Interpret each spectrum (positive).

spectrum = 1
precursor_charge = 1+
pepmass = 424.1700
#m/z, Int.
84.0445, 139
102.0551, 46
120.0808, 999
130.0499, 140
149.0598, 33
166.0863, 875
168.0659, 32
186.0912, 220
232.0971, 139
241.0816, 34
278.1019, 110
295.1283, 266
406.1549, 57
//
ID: C19H26N3O8+; most likely C19H25N3O8 as [M+H]+. No structure assigned. Likely class: Carboxylic acids and derivatives. Eluted at 3.4 min.
Candidates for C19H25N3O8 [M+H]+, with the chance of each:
- NC(CCC(=O)NC(CCC(=O)NC(Cc1ccccc1)C(=O)O)C(=O)O)C(=O)O (in silico), p=17%
- NC(CCC(=O)NC(CCC(=O)O)C(=O)NC(Cc1ccccc1)C(=O)O)C(=O)O (in silico), p=3%
- something else, p=80%
Peak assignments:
- 295.1283 C14H19N2O5+
- 278.1019 C14H16NO5+
- 232.0971 C13H14NO3+
- 186.0912 C12H12NO+
- 166.0863 C9H12NO2+
- 130.0499 C5H8NO3+
- 120.0808 C8H10N+
- 102.0551 C4H8NO2+
- 84.0445 C4H6NO+

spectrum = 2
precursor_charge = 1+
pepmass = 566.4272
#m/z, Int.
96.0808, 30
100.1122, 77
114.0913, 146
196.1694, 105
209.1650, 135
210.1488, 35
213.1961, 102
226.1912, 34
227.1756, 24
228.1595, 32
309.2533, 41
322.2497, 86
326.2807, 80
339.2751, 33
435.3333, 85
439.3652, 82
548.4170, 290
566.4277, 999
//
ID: C30H56N5O5+; most likely C30H55N5O5 as [M+H]+. No structure assigned. Likely class: Lactams. Eluted at 4.9 min.
Peak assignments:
- 566.4277 C30H56N5O5+ (precursor)
- 548.4170 C30H54N5O4+
- 439.3652 C24H47N4O3+
- 435.3333 C24H43N4O3+
- 339.2751 C18H35N4O2+
- 326.2807 C18H36N3O2+
- 322.2497 C18H32N3O2+
- 309.2533 C18H33N2O2+
- 228.1595 C12H22NO3+
- 227.1756 C12H23N2O2+
- 226.1912 C12H24N3O+
- 213.1961 C12H25N2O+
- 210.1488 C12H20NO2+
- 209.1650 C12H21N2O+
- 196.1694 C12H22NO+
- 114.0913 C6H12NO+
- 100.1122 C6H14N+
- 96.0808 C6H10N+

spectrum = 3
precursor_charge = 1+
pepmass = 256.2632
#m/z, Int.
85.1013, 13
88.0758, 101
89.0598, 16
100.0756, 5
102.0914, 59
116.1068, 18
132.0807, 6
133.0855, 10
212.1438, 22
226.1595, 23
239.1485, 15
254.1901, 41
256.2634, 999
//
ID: C16H34NO+; most likely C16H33NO as [M+H]+. No structure assigned. Eluted at 11.1 min.
Candidates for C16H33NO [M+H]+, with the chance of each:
- Palmitamide, CCCCCCCCCCCCCCCC(N)=O, p=29%
- something else, p=71%
Peak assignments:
- 256.2634 C16H34NO+ (precursor)
- 116.1068 C6H14NO+
- 102.0914 C5H12NO+
- 100.0756 C5H10NO+
- 88.0758 C4H10NO+
- 85.1013 C6H13+

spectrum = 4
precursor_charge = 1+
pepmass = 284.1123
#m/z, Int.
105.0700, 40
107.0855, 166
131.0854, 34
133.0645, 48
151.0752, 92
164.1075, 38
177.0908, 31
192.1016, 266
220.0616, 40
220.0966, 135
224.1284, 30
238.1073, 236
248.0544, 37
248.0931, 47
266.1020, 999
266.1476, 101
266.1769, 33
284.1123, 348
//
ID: C13H18NO6+; most likely C13H17NO6 as [M+H]+. No structure assigned. Eluted at 3.1 min.
Peak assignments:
- 284.1123 C13H18NO6+ (precursor)
- 266.1020 C13H16NO5+
- 238.1073 C12H16NO4+
- 220.0966 C12H14NO3+
- 192.1016 C11H14NO2+
- 151.0752 C9H11O2+
- 133.0645 C9H9O+
- 107.0855 C8H11+

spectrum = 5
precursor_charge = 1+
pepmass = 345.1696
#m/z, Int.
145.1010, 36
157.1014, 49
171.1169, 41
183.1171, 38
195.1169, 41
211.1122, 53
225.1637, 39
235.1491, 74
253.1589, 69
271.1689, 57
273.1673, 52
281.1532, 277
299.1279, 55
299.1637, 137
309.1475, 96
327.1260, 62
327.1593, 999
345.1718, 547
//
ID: Ion formula C20H25O5+; adduct and structure open. Eluted at 5.6 min.
Peak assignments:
- 345.1718 C20H25O5+ (precursor)
- 327.1593 C20H23O4+
- 309.1475 C20H21O3+
- 299.1637 C19H23O3+
- 299.1279 C18H19O4+
- 281.1532 C19H21O2+
- 271.1689 C18H23O2+
- 253.1589 C18H21O+
- 235.1491 C18H19+
- 211.1122 C15H15O+
- 195.1169 C15H15+
- 171.1169 C13H15+

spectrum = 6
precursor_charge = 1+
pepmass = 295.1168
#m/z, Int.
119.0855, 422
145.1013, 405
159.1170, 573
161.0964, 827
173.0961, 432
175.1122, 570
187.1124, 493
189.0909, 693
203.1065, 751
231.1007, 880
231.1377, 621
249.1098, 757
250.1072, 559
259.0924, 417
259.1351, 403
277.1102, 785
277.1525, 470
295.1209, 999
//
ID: Ion formula C15H19O6+; adduct and structure open. Eluted at 4.2 min.
Peak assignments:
- 295.1209 C15H19O6+ (precursor)
- 231.1007 C14H15O3+
- 203.1065 C13H15O2+
- 189.0909 C12H13O2+
- 187.1124 C13H15O+
- 175.1122 C12H15O+
- 173.0961 C12H13O+
- 161.0964 C11H13O+
- 159.1170 C12H15+
- 145.1013 C11H13+
- 119.0855 C9H11+

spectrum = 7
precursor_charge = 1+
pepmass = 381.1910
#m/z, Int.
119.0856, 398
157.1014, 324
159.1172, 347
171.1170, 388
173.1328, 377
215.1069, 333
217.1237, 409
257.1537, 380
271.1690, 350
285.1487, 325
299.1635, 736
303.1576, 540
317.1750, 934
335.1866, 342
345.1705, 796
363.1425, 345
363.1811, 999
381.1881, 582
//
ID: C20H29O7+; most likely C20H28O7 as [M+H]+. No structure assigned. Eluted at 6.7 min.
Peak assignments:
- 381.1881 C20H29O7+ (precursor)
- 363.1811 C20H27O6+
- 345.1705 C20H25O5+
- 335.1866 C19H27O5+
- 317.1750 C19H25O4+
- 299.1635 C19H23O3+
- 285.1487 C18H21O3+
- 271.1690 C18H23O2+
- 257.1537 C17H21O2+
- 215.1069 C14H15O2+
- 173.1328 C13H17+
- 171.1170 C13H15+
- 159.1172 C12H15+
- 119.0856 C9H11+

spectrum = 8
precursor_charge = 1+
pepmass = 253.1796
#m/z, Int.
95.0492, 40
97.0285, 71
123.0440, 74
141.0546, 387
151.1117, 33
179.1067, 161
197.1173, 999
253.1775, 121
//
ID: C15H25O3+; most likely C15H24O3 as [M+H]+. No structure assigned. Eluted at 9.9 min.
Candidates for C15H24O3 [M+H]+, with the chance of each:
- 5,7-ditert-butyl-8-oxabicyclo[3.2.1]octane-3,6-dione, CC(C)(C)C1C(=O)C2(C(C)(C)C)CC(=O)CC1O2, p=9%
- CC(C)(C)CC(=O)C=CC=CC(=O)OC(C)(C)C (in silico), p=4%
- something else, p=87%
Peak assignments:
- 253.1775 C15H25O3+ (precursor)
- 197.1173 C11H17O3+
- 179.1067 C11H15O2+
- 141.0546 C7H9O3+
- 123.0440 C7H7O2+
- 97.0285 C5H5O2+

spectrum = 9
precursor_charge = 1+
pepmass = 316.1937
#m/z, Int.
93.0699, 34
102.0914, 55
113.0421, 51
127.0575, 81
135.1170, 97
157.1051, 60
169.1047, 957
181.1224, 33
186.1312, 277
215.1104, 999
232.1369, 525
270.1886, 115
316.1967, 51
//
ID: C16H30NO3S+; most likely C16H29NO3S as [M+H]+. No structure assigned. Eluted at 9.9 min.
Peak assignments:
- 316.1967 C16H30NO3S+ (precursor)
- 270.1886 C15H28NOS+
- 232.1369 C11H22NO2S+
- 215.1104 C11H19O2S+
- 186.1312 C10H20NS+
- 169.1047 C10H17S+
- 135.1170 C10H15+
- 127.0575 C7H11S+
- 113.0421 C6H9S+
- 102.0914 C5H12NO+

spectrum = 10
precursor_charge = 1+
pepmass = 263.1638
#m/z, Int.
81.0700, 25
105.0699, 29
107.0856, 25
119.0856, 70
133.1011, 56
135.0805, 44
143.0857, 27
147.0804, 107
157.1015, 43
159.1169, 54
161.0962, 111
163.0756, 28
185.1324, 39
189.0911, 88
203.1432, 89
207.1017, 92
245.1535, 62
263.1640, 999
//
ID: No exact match. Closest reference: Eremofortin B, CC(C)=C1CC2(C)C(=CC1=O)C1OC1C(O)C2C ([M+H]+ 249.1485), shifted by +14.0157 (+CH2). So [M+H]+ of C16H22O3. The link is tentative. Eluted at 7.5 min.
Peak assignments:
- 263.1640 C16H23O3+ (precursor)
- 245.1535 C16H21O2+
- 207.1017 C12H15O3+
- 203.1432 C14H19O+
- 189.0911 C12H13O2+
- 185.1324 C14H17+
- 163.0756 C10H11O2+
- 161.0962 C11H13O+
- 159.1169 C12H15+
- 147.0804 C10H11O+
- 143.0857 C11H11+
- 135.0805 C9H11O+
- 133.1011 C10H13+
- 119.0856 C9H11+
- 107.0856 C8H11+
- 105.0699 C8H9+

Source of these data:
Source given for the study: environmental samples
Instrument: Q Exactive
Preparation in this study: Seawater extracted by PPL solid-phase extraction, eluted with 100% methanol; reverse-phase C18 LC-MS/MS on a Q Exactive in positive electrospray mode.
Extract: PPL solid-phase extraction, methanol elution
Material: seawater dissolved organic matter
Method: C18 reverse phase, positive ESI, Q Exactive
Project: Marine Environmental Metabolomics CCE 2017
